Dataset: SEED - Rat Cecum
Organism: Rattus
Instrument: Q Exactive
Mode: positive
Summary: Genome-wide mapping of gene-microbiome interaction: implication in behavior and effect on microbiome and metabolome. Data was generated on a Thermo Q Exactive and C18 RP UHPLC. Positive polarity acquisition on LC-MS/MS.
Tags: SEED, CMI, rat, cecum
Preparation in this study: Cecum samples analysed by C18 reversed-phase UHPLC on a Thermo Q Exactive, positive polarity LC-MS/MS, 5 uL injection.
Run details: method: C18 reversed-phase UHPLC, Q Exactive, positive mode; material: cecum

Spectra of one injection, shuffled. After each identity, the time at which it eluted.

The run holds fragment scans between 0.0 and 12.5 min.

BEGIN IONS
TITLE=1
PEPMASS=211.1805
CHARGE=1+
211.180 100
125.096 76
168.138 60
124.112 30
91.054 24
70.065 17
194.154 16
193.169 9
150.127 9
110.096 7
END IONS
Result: C12H23N2O+; most likely C12H22N2O as [M+H]+. No structure assigned. Retention time: 11.7 min.
Peak formulas, by exact mass: m/z 70.065 C4H8N+ | m/z 91.054 C7H7+ | m/z 110.096 C7H12N+ | m/z 124.112 C8H14N+ (loss of C4H9NO) | m/z 125.096 C8H13O+ (loss of C4H10N2) | m/z 150.127 C10H16N+ (loss of C2H7NO) | m/z 168.138 C10H18NO+ (loss of C2H5N) | m/z 193.169 C12H21N2+ (loss of H2O) | m/z 194.154 C12H20NO+ (loss of NH3) | m/z 211.180 C12H23N2O+ precursor

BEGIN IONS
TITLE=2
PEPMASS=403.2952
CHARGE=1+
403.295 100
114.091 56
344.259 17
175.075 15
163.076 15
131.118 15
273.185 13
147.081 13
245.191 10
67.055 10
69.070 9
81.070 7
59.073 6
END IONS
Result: Best ion formula, uncertain: C24H39N2O3+. Retention time: 5.3 min.
Peak formulas, by exact mass: m/z 67.055 C5H7+ | m/z 69.070 C5H9+ | m/z 81.070 C6H9+ | m/z 114.091 C6H12NO+ | m/z 131.118 C6H15N2O+ | m/z 147.081 C10H11O+ | m/z 163.076 C10H11O2+ | m/z 175.075 C11H11O2+ | m/z 245.191 C17H25O+ | m/z 273.185 C18H25O2+ | m/z 344.259 C22H34NO2+ (loss of C2H5NO) | m/z 403.295 C24H39N2O3+ precursor

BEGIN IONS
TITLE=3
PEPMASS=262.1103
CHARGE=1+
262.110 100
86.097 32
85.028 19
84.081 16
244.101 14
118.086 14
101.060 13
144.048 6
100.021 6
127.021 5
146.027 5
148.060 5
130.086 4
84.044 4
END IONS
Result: Formula C11H19NO4S ([M+H]+), rings plus double bonds: 3. No structure assigned. Retention time: 0.4 min.
Peak formulas, by exact mass: m/z 84.044 C4H6NO+ | m/z 84.081 C5H10N+ | m/z 85.028 C4H5O2+ | m/z 86.097 C5H12N+ | m/z 100.021 C4H6NS+ | m/z 101.060 C5H9O2+ | m/z 118.086 C5H12NO2+ | m/z 127.021 C6H7OS+ | m/z 130.086 C6H12NO2+ | m/z 144.048 C6H10NOS+ | m/z 146.027 C5H8NO2S+ | m/z 148.060 C5H10NO4+ | m/z 244.101 C11H18NO3S+ (loss of H2O) | m/z 262.110 C11H20NO4S+ precursor

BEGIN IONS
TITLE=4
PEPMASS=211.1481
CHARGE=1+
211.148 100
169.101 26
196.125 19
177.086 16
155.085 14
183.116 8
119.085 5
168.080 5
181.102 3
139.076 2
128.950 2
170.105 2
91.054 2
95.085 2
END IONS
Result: Ion formula C16H19+; adduct and structure open. Retention time: 5.8 min.
Peak formulas, by exact mass: m/z 91.054 C7H7+ | m/z 95.085 C7H11+ | m/z 119.085 C9H11+ (loss of C7H8) | m/z 155.085 C12H11+ (loss of C4H8) | m/z 169.101 C13H13+ (loss of C3H6) | m/z 181.102 C14H13+ (loss of C2H6) | m/z 183.116 C14H15+ (loss of C2H4) | m/z 196.125 C15H16+• | m/z 211.148 C16H19+ precursor

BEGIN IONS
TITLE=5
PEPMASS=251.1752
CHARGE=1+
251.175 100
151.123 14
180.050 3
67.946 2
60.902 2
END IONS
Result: Ion formula C14H23N2O2+; adduct and structure open. Retention time: 2.0 min.
Peak formulas, by exact mass: m/z 151.123 C9H15N2+ | m/z 251.175 C14H23N2O2+ precursor

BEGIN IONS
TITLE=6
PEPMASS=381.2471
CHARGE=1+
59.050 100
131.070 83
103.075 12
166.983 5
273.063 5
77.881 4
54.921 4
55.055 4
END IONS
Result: C18H37O8+; most likely C18H36O8 as [M+H]+. No structure assigned. Retention time: 3.9 min.
Candidates for C18H36O8 [M+H]+, with the chance of each: CC(O)COC(C)COC(C)COC(C)COC(C)COC(C)C(=O)O (in silico) 0.18 | CC(O)COC(C)COC(C)COC(C)C(=O)OC(C)COC(C)CO 0.05 | CC(O)COC(C)COC(C)COC(C)COC(C)COCCC(=O)O 0.03 | something else 0.74
Peak formulas, by exact mass: m/z 59.050 C3H7O+ | m/z 103.075 C5H11O2+ | m/z 131.070 C6H11O3+

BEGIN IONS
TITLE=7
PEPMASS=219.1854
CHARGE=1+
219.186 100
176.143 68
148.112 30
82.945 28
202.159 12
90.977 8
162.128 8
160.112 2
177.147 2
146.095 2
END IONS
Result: C14H23N2+; most likely C14H22N2 as [M+H]+. No structure assigned. Retention time: 11.7 min.
Peak formulas, by exact mass: m/z 148.112 C10H14N+ (loss of C4H9N) | m/z 162.128 C11H16N+ (loss of C3H7N) | m/z 176.143 C12H18N+ (loss of C2H5N) | m/z 202.159 C14H20N+ (loss of NH3) | m/z 219.186 C14H23N2+ precursor

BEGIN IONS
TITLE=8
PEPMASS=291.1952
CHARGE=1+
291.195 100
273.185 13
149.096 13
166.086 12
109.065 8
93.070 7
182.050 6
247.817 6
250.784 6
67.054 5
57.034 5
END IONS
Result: Ion formula C18H27O3+; adduct and structure open. Retention time: 3.5 min.
Candidates for C18H26O3 [M+H]+, with the chance of each: CC12CCCC1C1=C(CC2)C2(C)CCC(O)CC2C(=O)O1 0.22 | oxabolone, CC12CCC3C4CCC(=O)C(O)=C4CCC3C1CCC2O 0.16 | CC12CC(O)C3C4CCC(=O)C=C4CCC3C1CCC2O 0.07 | something else 0.55
Peak formulas, by exact mass: m/z 57.034 C3H5O+ | m/z 67.054 C5H7+ | m/z 93.070 C7H9+ | m/z 109.065 C7H9O+ | m/z 149.096 C10H13O+ | m/z 273.185 C18H25O2+ (loss of H2O) | m/z 291.195 C18H27O3+ precursor
